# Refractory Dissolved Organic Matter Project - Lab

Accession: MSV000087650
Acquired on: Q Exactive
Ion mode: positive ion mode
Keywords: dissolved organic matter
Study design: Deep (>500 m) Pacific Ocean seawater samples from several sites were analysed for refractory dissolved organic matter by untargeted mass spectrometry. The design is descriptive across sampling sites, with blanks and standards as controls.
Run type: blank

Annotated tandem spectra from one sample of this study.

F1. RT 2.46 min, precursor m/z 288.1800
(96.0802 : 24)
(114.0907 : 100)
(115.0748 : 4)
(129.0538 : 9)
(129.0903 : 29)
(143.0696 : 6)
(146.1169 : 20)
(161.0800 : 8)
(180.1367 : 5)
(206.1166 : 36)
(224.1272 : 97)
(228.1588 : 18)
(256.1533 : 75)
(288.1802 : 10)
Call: C14H26NO5+; most likely C14H25NO5 as [M+H]+. No structure assigned. Likely class: Fatty Acyls. Estimated probability 1.00.
Candidates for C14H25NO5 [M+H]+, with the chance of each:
  COC(=O)CCCCCNC(=O)CCCCCC(=O)O (in silico): 0.10
  COC(=O)CCCCCNC(=O)CCCCC(=O)OC (in silico): 0.05
  other: 0.85

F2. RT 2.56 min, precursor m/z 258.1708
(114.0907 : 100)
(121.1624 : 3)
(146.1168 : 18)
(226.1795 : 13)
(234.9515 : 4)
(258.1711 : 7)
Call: The ion is C13H24NO4+. Estimated probability 0.94.

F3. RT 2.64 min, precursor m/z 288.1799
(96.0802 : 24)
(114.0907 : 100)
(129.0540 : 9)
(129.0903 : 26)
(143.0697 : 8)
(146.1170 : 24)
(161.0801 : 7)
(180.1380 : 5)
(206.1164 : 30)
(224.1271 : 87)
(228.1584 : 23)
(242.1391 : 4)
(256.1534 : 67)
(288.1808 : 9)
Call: C14H26NO5+; most likely C14H25NO5 as [M+H]+. No structure assigned. Likely class: Fatty Acyls. Estimated probability 1.00.
Candidates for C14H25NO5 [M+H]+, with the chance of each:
  COC(=O)CCCCCNC(=O)CCCCCC(=O)O (in silico): 0.10
  COC(=O)CCCCCNC(=O)CCCCC(=O)OC (in silico): 0.05
  other: 0.85

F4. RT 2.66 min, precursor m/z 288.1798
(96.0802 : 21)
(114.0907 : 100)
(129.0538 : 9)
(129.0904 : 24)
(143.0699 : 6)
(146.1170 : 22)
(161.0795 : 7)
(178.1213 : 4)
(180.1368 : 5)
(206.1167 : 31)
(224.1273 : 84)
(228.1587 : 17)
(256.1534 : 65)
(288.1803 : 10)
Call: C14H26NO5+; most likely C14H25NO5 as [M+H]+. No structure assigned. Likely class: Fatty Acyls. Estimated probability 1.00.
Candidates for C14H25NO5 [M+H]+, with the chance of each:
  COC(=O)CCCCCNC(=O)CCCCCC(=O)O (in silico): 0.10
  COC(=O)CCCCCNC(=O)CCCCC(=O)OC (in silico): 0.05
  other: 0.85

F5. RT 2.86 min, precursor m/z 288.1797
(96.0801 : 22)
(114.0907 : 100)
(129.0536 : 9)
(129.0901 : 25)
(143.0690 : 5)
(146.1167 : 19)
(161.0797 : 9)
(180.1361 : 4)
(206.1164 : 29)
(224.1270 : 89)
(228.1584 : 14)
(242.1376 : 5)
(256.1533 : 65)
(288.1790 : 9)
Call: C14H26NO5+; most likely C14H25NO5 as [M+H]+. No structure assigned. Likely class: Fatty Acyls. Estimated probability 1.00.
Candidates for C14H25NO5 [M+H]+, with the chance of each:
  COC(=O)CCCCCNC(=O)CCCCCC(=O)O (in silico): 0.10
  COC(=O)CCCCCNC(=O)CCCCC(=O)OC (in silico): 0.05
  other: 0.85

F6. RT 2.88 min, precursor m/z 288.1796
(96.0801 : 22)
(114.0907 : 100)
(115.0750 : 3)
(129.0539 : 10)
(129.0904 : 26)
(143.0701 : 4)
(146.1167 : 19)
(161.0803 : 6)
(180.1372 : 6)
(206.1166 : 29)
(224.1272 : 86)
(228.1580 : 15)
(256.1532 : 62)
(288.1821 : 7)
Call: C14H26NO5+; most likely C14H25NO5 as [M+H]+. No structure assigned. Estimated probability 0.99.
Candidates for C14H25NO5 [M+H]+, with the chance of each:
  COC(=O)CCCCCNC(=O)CCCCCC(=O)O (in silico): 0.10
  COC(=O)CCCCCNC(=O)CCCCC(=O)OC (in silico): 0.05
  other: 0.85

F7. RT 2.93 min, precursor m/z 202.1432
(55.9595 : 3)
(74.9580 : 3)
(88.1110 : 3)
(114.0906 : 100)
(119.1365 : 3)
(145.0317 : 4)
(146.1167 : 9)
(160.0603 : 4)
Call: The ion is C10H20NO3+. Estimated probability 0.99.

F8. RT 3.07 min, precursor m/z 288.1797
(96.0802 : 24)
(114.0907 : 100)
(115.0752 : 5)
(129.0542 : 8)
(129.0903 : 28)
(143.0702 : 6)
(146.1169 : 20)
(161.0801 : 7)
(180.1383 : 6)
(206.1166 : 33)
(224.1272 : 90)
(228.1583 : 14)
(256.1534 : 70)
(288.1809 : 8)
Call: C14H26NO5+; most likely C14H25NO5 as [M+H]+. No structure assigned. Likely class: Fatty Acyls. Estimated probability 1.00.
Candidates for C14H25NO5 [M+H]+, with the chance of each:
  COC(=O)CCCCCNC(=O)CCCCCC(=O)O (in silico): 0.10
  COC(=O)CCCCCNC(=O)CCCCC(=O)OC (in silico): 0.05
  other: 0.85

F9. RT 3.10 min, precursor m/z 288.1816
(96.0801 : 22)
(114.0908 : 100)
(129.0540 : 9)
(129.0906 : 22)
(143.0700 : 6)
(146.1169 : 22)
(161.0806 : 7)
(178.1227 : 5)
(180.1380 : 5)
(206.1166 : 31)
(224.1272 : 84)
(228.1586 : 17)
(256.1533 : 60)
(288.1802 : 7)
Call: C14H26NO5+; most likely C14H25NO5 as [M+H]+. No structure assigned. Likely class: Fatty Acyls. Estimated probability 1.00.
Candidates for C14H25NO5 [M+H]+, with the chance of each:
  COC(=O)CCCCCNC(=O)CCCCCC(=O)O (in silico): 0.10
  COC(=O)CCCCCNC(=O)CCCCC(=O)OC (in silico): 0.05
  other: 0.85

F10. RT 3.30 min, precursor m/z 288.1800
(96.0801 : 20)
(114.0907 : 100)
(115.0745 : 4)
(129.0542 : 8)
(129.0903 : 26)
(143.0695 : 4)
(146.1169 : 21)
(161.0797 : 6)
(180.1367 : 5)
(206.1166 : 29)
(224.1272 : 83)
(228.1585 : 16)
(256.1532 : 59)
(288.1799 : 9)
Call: C14H26NO5+; most likely C14H25NO5 as [M+H]+. No structure assigned. Likely class: Fatty Acyls. Estimated probability 1.00.
Candidates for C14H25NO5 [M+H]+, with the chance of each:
  COC(=O)CCCCCNC(=O)CCCCCC(=O)O (in silico): 0.10
  COC(=O)CCCCCNC(=O)CCCCC(=O)OC (in silico): 0.05
  other: 0.85

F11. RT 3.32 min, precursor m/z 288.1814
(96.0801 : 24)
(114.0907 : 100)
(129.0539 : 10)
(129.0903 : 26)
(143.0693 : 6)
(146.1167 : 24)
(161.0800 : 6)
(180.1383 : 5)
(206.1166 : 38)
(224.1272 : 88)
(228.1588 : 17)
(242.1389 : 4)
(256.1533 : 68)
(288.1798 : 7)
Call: C14H26NO5+; most likely C14H25NO5 as [M+H]+. No structure assigned. Likely class: Fatty Acyls. Estimated probability 1.00.
Candidates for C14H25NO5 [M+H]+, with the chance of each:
  COC(=O)CCCCCNC(=O)CCCCCC(=O)O (in silico): 0.10
  COC(=O)CCCCCNC(=O)CCCCC(=O)OC (in silico): 0.05
  other: 0.85

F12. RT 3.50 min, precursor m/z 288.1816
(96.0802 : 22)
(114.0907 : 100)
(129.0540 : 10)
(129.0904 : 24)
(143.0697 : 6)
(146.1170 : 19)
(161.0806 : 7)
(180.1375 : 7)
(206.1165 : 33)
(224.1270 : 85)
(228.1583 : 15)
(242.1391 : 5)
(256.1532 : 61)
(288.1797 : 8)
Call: C14H26NO5+; most likely C14H25NO5 as [M+H]+. No structure assigned. Likely class: Fatty Acyls. Estimated probability 1.00.
Candidates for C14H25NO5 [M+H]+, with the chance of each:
  COC(=O)CCCCCNC(=O)CCCCCC(=O)O (in silico): 0.10
  COC(=O)CCCCCNC(=O)CCCCC(=O)OC (in silico): 0.05
  other: 0.85

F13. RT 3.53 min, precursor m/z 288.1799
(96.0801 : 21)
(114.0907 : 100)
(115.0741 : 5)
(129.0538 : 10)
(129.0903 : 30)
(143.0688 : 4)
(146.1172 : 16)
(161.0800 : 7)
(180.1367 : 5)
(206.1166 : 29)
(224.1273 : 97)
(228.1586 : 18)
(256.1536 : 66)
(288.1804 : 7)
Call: C14H26NO5+; most likely C14H25NO5 as [M+H]+. No structure assigned. Likely class: Fatty Acyls. Estimated probability 1.00.
Candidates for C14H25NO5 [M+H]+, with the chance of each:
  COC(=O)CCCCCNC(=O)CCCCCC(=O)O (in silico): 0.10
  COC(=O)CCCCCNC(=O)CCCCC(=O)OC (in silico): 0.05
  other: 0.85

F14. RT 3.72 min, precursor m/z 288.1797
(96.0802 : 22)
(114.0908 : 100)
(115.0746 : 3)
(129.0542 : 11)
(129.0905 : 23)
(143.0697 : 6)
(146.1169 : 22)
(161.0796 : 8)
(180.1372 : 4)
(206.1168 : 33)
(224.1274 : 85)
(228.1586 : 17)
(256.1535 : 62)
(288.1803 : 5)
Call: C14H26NO5+; most likely C14H25NO5 as [M+H]+. No structure assigned. Likely class: Fatty Acyls. Estimated probability 1.00.
Candidates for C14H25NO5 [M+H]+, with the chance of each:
  COC(=O)CCCCCNC(=O)CCCCCC(=O)O (in silico): 0.10
  COC(=O)CCCCCNC(=O)CCCCC(=O)OC (in silico): 0.05
  other: 0.85

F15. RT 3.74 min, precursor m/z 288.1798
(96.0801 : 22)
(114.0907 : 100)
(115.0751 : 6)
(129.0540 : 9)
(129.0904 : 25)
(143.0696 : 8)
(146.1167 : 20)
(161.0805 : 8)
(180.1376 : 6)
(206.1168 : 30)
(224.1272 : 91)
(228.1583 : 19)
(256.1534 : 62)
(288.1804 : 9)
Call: C14H26NO5+; most likely C14H25NO5 as [M+H]+. No structure assigned. Likely class: Fatty Acyls. Estimated probability 1.00.
Candidates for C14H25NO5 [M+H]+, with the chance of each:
  COC(=O)CCCCCNC(=O)CCCCCC(=O)O (in silico): 0.10
  COC(=O)CCCCCNC(=O)CCCCC(=O)OC (in silico): 0.05
  other: 0.85

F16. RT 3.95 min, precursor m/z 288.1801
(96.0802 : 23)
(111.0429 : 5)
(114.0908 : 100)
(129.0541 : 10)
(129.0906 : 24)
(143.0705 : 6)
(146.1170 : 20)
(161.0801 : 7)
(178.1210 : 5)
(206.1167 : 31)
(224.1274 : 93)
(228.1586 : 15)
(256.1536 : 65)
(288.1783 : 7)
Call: C14H26NO5+; most likely C14H25NO5 as [M+H]+. No structure assigned. Likely class: Fatty Acyls. Estimated probability 1.00.
Candidates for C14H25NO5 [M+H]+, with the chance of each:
  COC(=O)CCCCCNC(=O)CCCCCC(=O)O (in silico): 0.10
  COC(=O)CCCCCNC(=O)CCCCC(=O)OC (in silico): 0.05
  other: 0.85

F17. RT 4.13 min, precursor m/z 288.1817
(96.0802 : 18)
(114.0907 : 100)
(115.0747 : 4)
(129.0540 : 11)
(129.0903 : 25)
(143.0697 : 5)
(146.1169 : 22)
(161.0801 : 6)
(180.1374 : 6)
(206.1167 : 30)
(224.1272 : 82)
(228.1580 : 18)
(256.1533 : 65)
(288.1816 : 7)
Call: C14H26NO5+; most likely C14H25NO5 as [M+H]+. No structure assigned. Likely class: Fatty Acyls. Estimated probability 1.00.
Candidates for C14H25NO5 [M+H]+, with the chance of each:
  COC(=O)CCCCCNC(=O)CCCCCC(=O)O (in silico): 0.10
  COC(=O)CCCCCNC(=O)CCCCC(=O)OC (in silico): 0.05
  other: 0.85

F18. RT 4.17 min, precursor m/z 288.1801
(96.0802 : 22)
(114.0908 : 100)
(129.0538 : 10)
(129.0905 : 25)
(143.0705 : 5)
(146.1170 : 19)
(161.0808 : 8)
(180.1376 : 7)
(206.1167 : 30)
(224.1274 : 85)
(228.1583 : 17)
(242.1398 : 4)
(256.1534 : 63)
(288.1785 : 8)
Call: C14H26NO5+; most likely C14H25NO5 as [M+H]+. No structure assigned. Likely class: Fatty Acyls. Estimated probability 1.00.
Candidates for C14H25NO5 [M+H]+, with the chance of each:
  COC(=O)CCCCCNC(=O)CCCCCC(=O)O (in silico): 0.10
  COC(=O)CCCCCNC(=O)CCCCC(=O)OC (in silico): 0.05
  other: 0.85

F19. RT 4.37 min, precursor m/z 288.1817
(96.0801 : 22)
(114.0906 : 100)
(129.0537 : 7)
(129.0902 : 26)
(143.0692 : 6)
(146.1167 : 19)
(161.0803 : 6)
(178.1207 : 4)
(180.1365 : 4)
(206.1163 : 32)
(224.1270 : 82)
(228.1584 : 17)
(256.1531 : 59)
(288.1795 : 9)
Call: C14H26NO5+; most likely C14H25NO5 as [M+H]+. No structure assigned. Likely class: Fatty Acyls. Estimated probability 1.00.
Candidates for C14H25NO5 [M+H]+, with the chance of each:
  COC(=O)CCCCCNC(=O)CCCCCC(=O)O (in silico): 0.10
  COC(=O)CCCCCNC(=O)CCCCC(=O)OC (in silico): 0.05
  other: 0.85

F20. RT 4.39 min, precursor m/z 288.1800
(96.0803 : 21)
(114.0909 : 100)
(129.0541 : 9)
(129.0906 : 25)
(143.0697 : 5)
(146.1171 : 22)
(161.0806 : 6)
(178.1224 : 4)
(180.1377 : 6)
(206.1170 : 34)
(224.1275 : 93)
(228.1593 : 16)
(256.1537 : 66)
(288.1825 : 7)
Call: C14H26NO5+; most likely C14H25NO5 as [M+H]+. No structure assigned. Estimated probability 1.00.
Candidates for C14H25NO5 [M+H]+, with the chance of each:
  COC(=O)CCCCCNC(=O)CCCCCC(=O)O (in silico): 0.10
  COC(=O)CCCCCNC(=O)CCCCC(=O)OC (in silico): 0.05
  other: 0.85

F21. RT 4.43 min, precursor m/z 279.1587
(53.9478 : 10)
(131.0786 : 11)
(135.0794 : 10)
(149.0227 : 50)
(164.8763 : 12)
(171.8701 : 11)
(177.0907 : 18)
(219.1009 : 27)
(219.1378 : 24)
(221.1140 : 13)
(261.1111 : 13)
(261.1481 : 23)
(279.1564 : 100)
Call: The ion is C16H23O4+. Estimated probability 1.00.
Candidates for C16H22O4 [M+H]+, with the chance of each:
  Octyl hydrogen phthalate, CCCCCCCCOC(=O)c1ccccc1C(=O)O: 0.04
  Diisobutyl phthalate, CC(C)COC(=O)c1ccccc1C(=O)OCC(C)C: 0.04
  MEHP, CCCCC(CC)COC(=O)c1ccccc1C(=O)O: 0.04
  2-Methyl butyl propyl phthalate, CCCOC(=O)c1ccccc1C(=O)OCC(C)CC: 0.03
  other: 0.85

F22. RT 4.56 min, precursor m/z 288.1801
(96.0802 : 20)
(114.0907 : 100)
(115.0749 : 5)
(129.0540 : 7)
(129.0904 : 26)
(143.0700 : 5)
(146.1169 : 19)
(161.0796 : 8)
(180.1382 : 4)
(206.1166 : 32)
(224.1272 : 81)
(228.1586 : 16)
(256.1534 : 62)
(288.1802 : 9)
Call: C14H26NO5+; most likely C14H25NO5 as [M+H]+. No structure assigned. Likely class: Fatty Acyls. Estimated probability 1.00.
Candidates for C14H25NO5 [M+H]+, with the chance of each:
  COC(=O)CCCCCNC(=O)CCCCCC(=O)O (in silico): 0.10
  COC(=O)CCCCCNC(=O)CCCCC(=O)OC (in silico): 0.05
  other: 0.85

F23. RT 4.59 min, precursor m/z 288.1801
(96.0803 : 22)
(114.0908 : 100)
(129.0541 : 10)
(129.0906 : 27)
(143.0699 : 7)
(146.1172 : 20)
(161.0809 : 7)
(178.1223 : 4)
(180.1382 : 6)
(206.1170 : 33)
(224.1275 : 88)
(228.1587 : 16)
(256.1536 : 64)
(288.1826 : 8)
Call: C14H26NO5+; most likely C14H25NO5 as [M+H]+. No structure assigned. Likely class: Fatty Acyls. Estimated probability 1.00.
Candidates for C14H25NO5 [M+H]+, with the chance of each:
  COC(=O)CCCCCNC(=O)CCCCCC(=O)O (in silico): 0.10
  COC(=O)CCCCCNC(=O)CCCCC(=O)OC (in silico): 0.05
  other: 0.85

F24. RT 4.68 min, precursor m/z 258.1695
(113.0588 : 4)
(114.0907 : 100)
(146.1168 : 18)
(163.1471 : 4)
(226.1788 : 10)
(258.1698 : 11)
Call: The ion is C13H24NO4+. Estimated probability 0.94.

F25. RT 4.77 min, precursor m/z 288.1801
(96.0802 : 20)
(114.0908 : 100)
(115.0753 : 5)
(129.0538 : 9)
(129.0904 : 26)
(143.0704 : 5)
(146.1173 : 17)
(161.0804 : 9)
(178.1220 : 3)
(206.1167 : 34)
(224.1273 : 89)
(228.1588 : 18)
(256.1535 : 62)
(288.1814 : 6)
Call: C14H26NO5+; most likely C14H25NO5 as [M+H]+. No structure assigned. Likely class: Fatty Acyls. Estimated probability 0.99.
Candidates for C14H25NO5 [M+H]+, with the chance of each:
  COC(=O)CCCCCNC(=O)CCCCCC(=O)O (in silico): 0.10
  COC(=O)CCCCCNC(=O)CCCCC(=O)OC (in silico): 0.05
  other: 0.85

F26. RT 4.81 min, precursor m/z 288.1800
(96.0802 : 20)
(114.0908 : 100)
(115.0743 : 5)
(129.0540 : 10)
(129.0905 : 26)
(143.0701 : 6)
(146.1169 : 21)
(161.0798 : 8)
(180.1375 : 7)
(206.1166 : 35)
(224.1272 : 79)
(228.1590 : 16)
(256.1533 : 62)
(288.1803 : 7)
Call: C14H26NO5+; most likely C14H25NO5 as [M+H]+. No structure assigned. Likely class: Fatty Acyls. Estimated probability 1.00.
Candidates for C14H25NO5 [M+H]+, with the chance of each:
  COC(=O)CCCCCNC(=O)CCCCCC(=O)O (in silico): 0.10
  COC(=O)CCCCCNC(=O)CCCCC(=O)OC (in silico): 0.05
  other: 0.85

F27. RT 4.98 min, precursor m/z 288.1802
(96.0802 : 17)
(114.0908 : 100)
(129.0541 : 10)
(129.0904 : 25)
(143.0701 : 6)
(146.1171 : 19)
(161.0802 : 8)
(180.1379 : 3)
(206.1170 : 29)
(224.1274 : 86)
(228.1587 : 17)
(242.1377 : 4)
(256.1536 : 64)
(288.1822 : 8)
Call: C14H26NO5+; most likely C14H25NO5 as [M+H]+. No structure assigned. Likely class: Fatty Acyls. Estimated probability 0.99.
Candidates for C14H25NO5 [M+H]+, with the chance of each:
  COC(=O)CCCCCNC(=O)CCCCCC(=O)O (in silico): 0.10
  COC(=O)CCCCCNC(=O)CCCCC(=O)OC (in silico): 0.05
  other: 0.85

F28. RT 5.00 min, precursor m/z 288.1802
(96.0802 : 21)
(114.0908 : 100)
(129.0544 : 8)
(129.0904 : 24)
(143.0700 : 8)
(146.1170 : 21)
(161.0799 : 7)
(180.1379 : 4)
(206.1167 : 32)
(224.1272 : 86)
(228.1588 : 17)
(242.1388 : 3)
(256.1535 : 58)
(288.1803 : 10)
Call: C14H26NO5+; most likely C14H25NO5 as [M+H]+. No structure assigned. Likely class: Fatty Acyls. Estimated probability 1.00.
Candidates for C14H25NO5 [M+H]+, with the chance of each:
  COC(=O)CCCCCNC(=O)CCCCCC(=O)O (in silico): 0.10
  COC(=O)CCCCCNC(=O)CCCCC(=O)OC (in silico): 0.05
  other: 0.85

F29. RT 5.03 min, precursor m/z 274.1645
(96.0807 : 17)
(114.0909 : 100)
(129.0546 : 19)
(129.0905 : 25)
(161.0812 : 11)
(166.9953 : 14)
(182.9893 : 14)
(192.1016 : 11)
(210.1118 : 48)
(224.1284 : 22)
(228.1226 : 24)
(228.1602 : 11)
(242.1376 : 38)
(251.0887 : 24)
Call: C13H24NO5+; most likely C13H23NO5 as [M+H]+. No structure assigned. Likely class: Fatty Acyls. Estimated probability 0.94.
Candidates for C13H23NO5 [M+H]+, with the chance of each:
  6-[(6-methoxy-6-oxohexyl)amino]-6-oxohexanoic acid, COC(=O)CCCCCNC(=O)CCCCC(=O)O: 0.17
  O=C(O)CCCCCNC(=O)CCCCCC(=O)O (in silico): 0.04
  other: 0.79

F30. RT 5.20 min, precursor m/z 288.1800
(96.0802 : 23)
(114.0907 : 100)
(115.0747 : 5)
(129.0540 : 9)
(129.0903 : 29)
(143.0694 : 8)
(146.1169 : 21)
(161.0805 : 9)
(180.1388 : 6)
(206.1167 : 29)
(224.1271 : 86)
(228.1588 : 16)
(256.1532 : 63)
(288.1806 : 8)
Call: C14H26NO5+; most likely C14H25NO5 as [M+H]+. No structure assigned. Likely class: Fatty Acyls. Estimated probability 1.00.
Candidates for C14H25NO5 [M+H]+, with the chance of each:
  COC(=O)CCCCCNC(=O)CCCCCC(=O)O (in silico): 0.10
  COC(=O)CCCCCNC(=O)CCCCC(=O)OC (in silico): 0.05
  other: 0.85

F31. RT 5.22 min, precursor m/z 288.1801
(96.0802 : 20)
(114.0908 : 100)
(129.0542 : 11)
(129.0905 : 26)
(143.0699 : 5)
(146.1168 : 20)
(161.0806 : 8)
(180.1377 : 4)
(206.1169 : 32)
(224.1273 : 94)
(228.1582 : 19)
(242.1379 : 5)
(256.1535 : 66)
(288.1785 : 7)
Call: C14H26NO5+; most likely C14H25NO5 as [M+H]+. No structure assigned. Estimated probability 1.00.
Candidates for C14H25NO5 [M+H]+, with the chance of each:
  COC(=O)CCCCCNC(=O)CCCCCC(=O)O (in silico): 0.10
  COC(=O)CCCCCNC(=O)CCCCC(=O)OC (in silico): 0.05
  other: 0.85

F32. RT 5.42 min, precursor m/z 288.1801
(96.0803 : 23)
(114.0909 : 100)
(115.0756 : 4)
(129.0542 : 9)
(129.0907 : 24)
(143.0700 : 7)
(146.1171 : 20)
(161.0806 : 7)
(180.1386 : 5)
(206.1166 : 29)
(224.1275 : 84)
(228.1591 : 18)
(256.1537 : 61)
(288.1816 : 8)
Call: C14H26NO5+; most likely C14H25NO5 as [M+H]+. No structure assigned. Likely class: Fatty Acyls. Estimated probability 1.00.
Candidates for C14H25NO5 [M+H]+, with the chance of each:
  COC(=O)CCCCCNC(=O)CCCCCC(=O)O (in silico): 0.10
  COC(=O)CCCCCNC(=O)CCCCC(=O)OC (in silico): 0.05
  other: 0.85

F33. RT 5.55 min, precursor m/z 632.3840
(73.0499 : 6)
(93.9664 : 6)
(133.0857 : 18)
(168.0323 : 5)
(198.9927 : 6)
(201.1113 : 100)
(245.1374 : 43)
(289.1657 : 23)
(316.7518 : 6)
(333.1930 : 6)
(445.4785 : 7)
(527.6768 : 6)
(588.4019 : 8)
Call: The ion is C28H58NO14+. Estimated probability 0.93.
